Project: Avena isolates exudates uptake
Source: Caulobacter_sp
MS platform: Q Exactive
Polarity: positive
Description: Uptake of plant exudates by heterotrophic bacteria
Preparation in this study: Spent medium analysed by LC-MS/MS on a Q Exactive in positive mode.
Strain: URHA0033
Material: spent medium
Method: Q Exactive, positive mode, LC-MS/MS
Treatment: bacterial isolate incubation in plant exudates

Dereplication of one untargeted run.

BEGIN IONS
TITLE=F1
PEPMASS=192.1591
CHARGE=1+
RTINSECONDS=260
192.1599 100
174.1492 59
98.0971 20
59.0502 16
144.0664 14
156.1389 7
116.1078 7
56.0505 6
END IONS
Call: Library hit: Triisopropanolamine; C9H21NO3; [M+H]+; CC(O)CN(CC(C)O)CC(C)O. A positional isomer or stereoisomer could give the same spectrum.
Fragment ions: 59.0502: C3H7O+ | 98.0971: C6H12N+ (loss of C3H10O3) | 116.1078: C6H14NO+ (loss of C3H8O2) | 156.1389: C9H18NO+ (loss of 2 H2O) | 174.1492: C9H20NO2+ (loss of H2O) | 192.1599: C9H22NO3+ precursor

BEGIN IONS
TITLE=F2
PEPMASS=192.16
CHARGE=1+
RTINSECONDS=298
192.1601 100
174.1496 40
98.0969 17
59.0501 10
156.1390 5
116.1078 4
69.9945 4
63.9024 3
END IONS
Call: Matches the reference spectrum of Triisopropanolamine. Formula C9H21NO3, ion [M+H]+, structure CC(O)CN(CC(C)O)CC(C)O.
Fragment ions: 59.0501: C3H7O+ | 98.0969: C6H12N+ (loss of C3H10O3) | 116.1078: C6H14NO+ (loss of C3H8O2) | 156.1390: C9H18NO+ (loss of 2 H2O) | 174.1496: C9H20NO2+ (loss of H2O) | 192.1601: C9H22NO3+ precursor

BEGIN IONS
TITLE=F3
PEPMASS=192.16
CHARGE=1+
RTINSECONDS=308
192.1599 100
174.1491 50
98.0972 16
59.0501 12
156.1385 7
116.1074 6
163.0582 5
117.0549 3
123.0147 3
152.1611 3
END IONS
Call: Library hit: Triisopropanolamine; C9H21NO3; [M+H]+; CC(O)CN(CC(C)O)CC(C)O.
Fragment ions: 59.0501: C3H7O+ | 98.0972: C6H12N+ (loss of C3H10O3) | 116.1074: C6H14NO+ (loss of C3H8O2) | 156.1385: C9H18NO+ (loss of 2 H2O) | 174.1491: C9H20NO2+ (loss of H2O) | 192.1599: C9H22NO3+ precursor

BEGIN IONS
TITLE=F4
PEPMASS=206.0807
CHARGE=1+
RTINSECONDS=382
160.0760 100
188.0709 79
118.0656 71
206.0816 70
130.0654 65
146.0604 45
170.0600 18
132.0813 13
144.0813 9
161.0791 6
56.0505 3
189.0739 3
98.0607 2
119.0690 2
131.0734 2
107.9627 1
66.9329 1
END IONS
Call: Neutral formula C11H11NO3 ([M+H]+); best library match Indolelactic acid, SMILES O=C(O)C(O)Cc1c[nH]c2ccccc12. Regioisomers cannot be ruled out by MS2. Class: Organoheterocyclic compounds > Indoles and derivatives.
Fragment ions: 118.0656: C8H8N+ from *c1c[nH]c2ccccc12 | 130.0654: C9H8N+ indolylmethyl (quinolinium) | 132.0813: C9H10N+ from *Cc1c[nH]c2ccccc12 | 144.0813: C10H10N+ (loss of CH2O3) | 146.0604: C9H8NO+ (loss of C2H4O2) | 160.0760: C10H10NO+ (loss of CH2O2) | 170.0600: C11H8NO+ (loss of 2 H2O) | 188.0709: C11H10NO2+ (loss of H2O) | 206.0816: C11H12NO3+ precursor

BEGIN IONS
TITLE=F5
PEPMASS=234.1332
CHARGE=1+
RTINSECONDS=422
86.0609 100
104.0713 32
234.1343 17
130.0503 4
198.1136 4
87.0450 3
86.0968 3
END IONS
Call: Level 2: Hopantenic acid | C10H19NO5 | [M+H]+ | C(O)(C(=O)NCCCC(=O)O)C(C)(C)CO A positional isomer or stereoisomer could give the same spectrum. (Carboxylic acids and derivatives).
Fragment ions: 86.0609: C4H8NO+ | 87.0450: C4H7O2+ from *CCCC(=O)O | 104.0713: C4H10NO2+ from *NCCCC(=O)O | 130.0503: C5H8NO3+ from *C(=O)NCCCC(=O)O | 198.1136: C10H16NO3+ (loss of 2 H2O) | 234.1343: C10H20NO5+ precursor

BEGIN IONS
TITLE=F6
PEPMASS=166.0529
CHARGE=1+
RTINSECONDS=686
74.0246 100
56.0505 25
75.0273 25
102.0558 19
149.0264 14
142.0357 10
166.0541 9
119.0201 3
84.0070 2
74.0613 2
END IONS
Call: Level 2: Methionine sulfoxide | C5H11NO3S | [M+H]+ | C[S+]([O-])CCC(N)C(=O)O A positional isomer or stereoisomer could give the same spectrum. Belongs to Organic acids and derivatives / Carboxylic acids and derivatives.
Fragment ions: 56.0505: C3H6N+ | 74.0246: C2H4NO2+ (loss of C3H8OS) | 74.0613: C3H8NO+ (loss of C2H4O2S) | 102.0558: C4H8NO2+ from *CCC(N)C(=O)O | 166.0541: C5H12NO3S+ precursor

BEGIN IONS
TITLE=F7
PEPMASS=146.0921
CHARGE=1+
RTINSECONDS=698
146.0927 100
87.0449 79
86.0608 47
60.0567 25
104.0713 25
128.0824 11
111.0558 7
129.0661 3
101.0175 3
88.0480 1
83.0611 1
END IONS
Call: Putatively 4-guanidinobutanoic acid (C5H11N3O2, [M+H]+): O=C(O)CCCN=C(N)N. Class: Organic acids and derivatives > Carboxylic acids and derivatives.
Fragment ions: 83.0611: C4H7N2+ (loss of CH5NO2) | 86.0608: C4H8NO+ (loss of CH4N2O) | 87.0449: C4H7O2+ from *CCCC(=O)O | 104.0713: C4H10NO2+ (loss of CH2N2) | 111.0558: C5H7N2O+ (loss of H2O + NH3) | 128.0824: C5H10N3O+ (loss of H2O) | 129.0661: C5H9N2O2+ (loss of NH3) | 146.0927: C5H12N3O2+ precursor

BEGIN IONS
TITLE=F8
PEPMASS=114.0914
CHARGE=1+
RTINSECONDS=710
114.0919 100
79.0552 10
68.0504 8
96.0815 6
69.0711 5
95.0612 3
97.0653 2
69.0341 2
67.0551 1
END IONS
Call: Level 3: C6H11NO | [M+H]+ | Caprolactam or isomer | O=C1CCCCCN1. Belongs to Organoheterocyclic compounds > Lactams.
Fragment ions: 67.0551: C5H7+ (loss of CH5NO) | 68.0504: C4H6N+ (loss of C2H6O) | 69.0711: C5H9+ (loss of CH3NO) | 79.0552: C6H7+ (loss of H2O + NH3) | 96.0815: C6H10N+ (loss of H2O) | 97.0653: C6H9O+ (loss of NH3) | 114.0919: C6H12NO+ precursor

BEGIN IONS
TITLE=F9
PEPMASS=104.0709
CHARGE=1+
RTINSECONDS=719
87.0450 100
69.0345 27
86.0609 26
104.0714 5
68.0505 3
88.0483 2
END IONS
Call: Neutral formula C4H9NO2 ([M+H]+); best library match gamma-Aminobutyric acid, SMILES NCCCC(=O)O. The isomer 3-aminoisobutanoic acid (CC(CN)C(=O)O) fits about as well. Compound class: Carboxylic acids and derivatives.
Fragment ions: 68.0505: C4H6N+ (loss of 2 H2O) | 69.0345: C4H5O+ (loss of H2O + NH3) | 86.0609: C4H8NO+ (loss of H2O) | 87.0450: C4H7O2+ (loss of NH3) | 104.0714: C4H10NO2+ precursor

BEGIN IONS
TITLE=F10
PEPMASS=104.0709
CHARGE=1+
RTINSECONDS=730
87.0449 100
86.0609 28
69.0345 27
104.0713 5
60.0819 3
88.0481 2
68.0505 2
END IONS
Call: C4H9NO2, seen as [M+H]+. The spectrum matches gamma-Aminobutyric acid, NCCCC(=O)O (MSI level 2). The isomer 3-aminoisobutanoic acid (CC(CN)C(=O)O) fits about as well. Belongs to Organic acids and derivatives / Carboxylic acids and derivatives.
Fragment ions: 60.0819: C3H10N+ (loss of CO2) | 68.0505: C4H6N+ (loss of 2 H2O) | 69.0345: C4H5O+ (loss of H2O + NH3) | 86.0609: C4H8NO+ (loss of H2O) | 87.0449: C4H7O2+ (loss of NH3) | 104.0713: C4H10NO2+ precursor

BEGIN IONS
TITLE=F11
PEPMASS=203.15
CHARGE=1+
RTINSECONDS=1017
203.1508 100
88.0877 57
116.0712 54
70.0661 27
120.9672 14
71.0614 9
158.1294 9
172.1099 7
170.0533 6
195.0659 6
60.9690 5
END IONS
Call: Tentative: N,N-dimethylarginine (C8H18N4O2, [M+H]+), CN(C)C(N)=NCCCC(N)C(=O)O, or a close isomer. The isomer Symmetric dimethylarginine (CN=C(NC)NCCCC(N)C(=O)O) fits about as well. (Organic acids and derivatives > Carboxylic acids and derivatives).
Fragment ions: 70.0661: C4H8N+ | 71.0614: C3H7N2+ | 88.0877: C3H10N3+ | 116.0712: C5H10NO2+ (loss of C3H9N3) | 158.1294: C7H16N3O+ (loss of CH3NO) | 203.1508: C8H19N4O2+ precursor

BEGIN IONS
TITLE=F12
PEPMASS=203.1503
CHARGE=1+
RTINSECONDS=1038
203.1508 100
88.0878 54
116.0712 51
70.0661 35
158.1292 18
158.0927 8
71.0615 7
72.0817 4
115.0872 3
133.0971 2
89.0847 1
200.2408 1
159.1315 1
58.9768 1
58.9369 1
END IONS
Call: [M+H]+ of N,N-dimethylarginine (C8H18N4O2); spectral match. CN(C)C(N)=NCCCC(N)C(=O)O. Belongs to Organic acids and derivatives > Carboxylic acids and derivatives.
Fragment ions: 70.0661: C4H8N+ | 71.0615: C3H7N2+ | 72.0817: C4H10N+ | 88.0878: C3H10N3+ | 115.0872: C5H11N2O+ (loss of C3H8N2O) | 116.0712: C5H10NO2+ from *CCCC(N)C(=O)O | 133.0971: C5H13N2O2+ (loss of C3H6N2) | 158.0927: C6H12N3O2+ (loss of C2H7N) | 158.1292: C7H16N3O+ (loss of CH3NO) | 203.1508: C8H19N4O2+ precursor

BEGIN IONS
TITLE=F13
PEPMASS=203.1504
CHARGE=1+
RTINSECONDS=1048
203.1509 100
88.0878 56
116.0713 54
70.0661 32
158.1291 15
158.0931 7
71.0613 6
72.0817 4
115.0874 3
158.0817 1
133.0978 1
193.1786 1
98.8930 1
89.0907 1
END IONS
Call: N,N-dimethylarginine, C8H18N4O2, [M+H]+, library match (level 2). SMILES CN(C)C(N)=NCCCC(N)C(=O)O. Belongs to Carboxylic acids and derivatives.
Fragment ions: 70.0661: C4H8N+ | 71.0613: C3H7N2+ | 72.0817: C4H10N+ | 88.0878: C3H10N3+ | 115.0874: C5H11N2O+ (loss of C3H8N2O) | 116.0713: C5H10NO2+ from *CCCC(N)C(=O)O | 133.0978: C5H13N2O2+ (loss of C3H6N2) | 158.0931: C6H12N3O2+ (loss of C2H7N) | 158.1291: C7H16N3O+ (loss of CH3NO) | 203.1509: C8H19N4O2+ precursor

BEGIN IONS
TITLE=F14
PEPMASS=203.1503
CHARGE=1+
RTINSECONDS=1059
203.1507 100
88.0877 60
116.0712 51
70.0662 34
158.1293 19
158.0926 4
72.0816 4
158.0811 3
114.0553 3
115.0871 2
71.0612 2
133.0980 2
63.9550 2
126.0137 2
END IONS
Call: Putatively N,N-dimethylarginine (C8H18N4O2, [M+H]+): CN(C)C(N)=NCCCC(N)C(=O)O. (Organic acids and derivatives > Carboxylic acids and derivatives).
Fragment ions: 70.0662: C4H8N+ | 71.0612: C3H7N2+ | 72.0816: C4H10N+ | 88.0877: C3H10N3+ | 115.0871: C5H11N2O+ (loss of C3H8N2O) | 116.0712: C5H10NO2+ from *CCCC(N)C(=O)O | 133.0980: C5H13N2O2+ (loss of C3H6N2) | 158.0926: C6H12N3O2+ (loss of C2H7N) | 158.1293: C7H16N3O+ (loss of CH3NO) | 203.1507: C8H19N4O2+ precursor

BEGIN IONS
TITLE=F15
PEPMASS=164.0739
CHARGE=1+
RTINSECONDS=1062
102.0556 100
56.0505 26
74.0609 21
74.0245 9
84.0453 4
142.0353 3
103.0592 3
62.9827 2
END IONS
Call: Level 2: S-methylmethionine | C6H14NO2S | [M]+ | O=C(O)C(N)CC[S+](C)C. Belongs to Carboxylic acids and derivatives.
Fragment ions: 56.0505: C3H6N+ | 74.0245: C2H4NO2+ (loss of C4H10S) | 74.0609: C3H8NO+ (loss of C3H6OS) | 84.0453: C4H6NO+ (loss of C2H8OS) | 102.0556: C4H8NO2+ from *CCC(N)C(=O)O

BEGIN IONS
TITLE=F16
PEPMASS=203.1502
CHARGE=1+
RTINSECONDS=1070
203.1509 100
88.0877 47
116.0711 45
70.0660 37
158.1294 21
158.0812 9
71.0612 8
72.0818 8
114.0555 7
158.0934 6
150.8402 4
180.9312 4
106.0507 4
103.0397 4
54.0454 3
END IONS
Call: C8H18N4O2, seen as [M+H]+. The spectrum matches N,N-dimethylarginine, CN(C)C(N)=NCCCC(N)C(=O)O (MSI level 2). A positional isomer or stereoisomer could give the same spectrum. Class: Carboxylic acids and derivatives.
Fragment ions: 70.0660: C4H8N+ | 71.0612: C3H7N2+ | 72.0818: C4H10N+ | 88.0877: C3H10N3+ | 116.0711: C5H10NO2+ from *CCCC(N)C(=O)O | 158.0934: C6H12N3O2+ (loss of C2H7N) | 158.1294: C7H16N3O+ (loss of CH3NO) | 203.1509: C8H19N4O2+ precursor

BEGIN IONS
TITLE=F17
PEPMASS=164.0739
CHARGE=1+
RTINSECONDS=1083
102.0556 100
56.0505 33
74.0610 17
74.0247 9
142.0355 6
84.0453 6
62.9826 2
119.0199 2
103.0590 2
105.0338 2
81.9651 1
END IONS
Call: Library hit: S-methylmethionine; C6H14NO2S; [M]+; NC(CC[S+](C)C)C(=O)O. Belongs to Organic acids and derivatives / Carboxylic acids and derivatives.
Fragment ions: 56.0505: C3H6N+ | 74.0247: C2H4NO2+ (loss of C4H10S) | 74.0610: C3H8NO+ (loss of C3H6OS) | 84.0453: C4H6NO+ (loss of C2H8OS) | 102.0556: C4H8NO2+ from *CCC(N)C(=O)O

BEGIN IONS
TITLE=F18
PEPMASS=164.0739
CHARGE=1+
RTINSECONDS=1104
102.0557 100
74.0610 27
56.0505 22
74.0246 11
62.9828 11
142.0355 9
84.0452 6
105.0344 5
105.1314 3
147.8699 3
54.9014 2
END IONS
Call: Putatively S-methylmethionine (C6H14NO2S, [M]+): C[S+](C)CCC(N)C(=O)O. (Carboxylic acids and derivatives).
Fragment ions: 56.0505: C3H6N+ | 74.0246: C2H4NO2+ (loss of C4H10S) | 74.0610: C3H8NO+ (loss of C3H6OS) | 84.0452: C4H6NO+ (loss of C2H8OS) | 102.0557: C4H8NO2+ from *CCC(N)C(=O)O
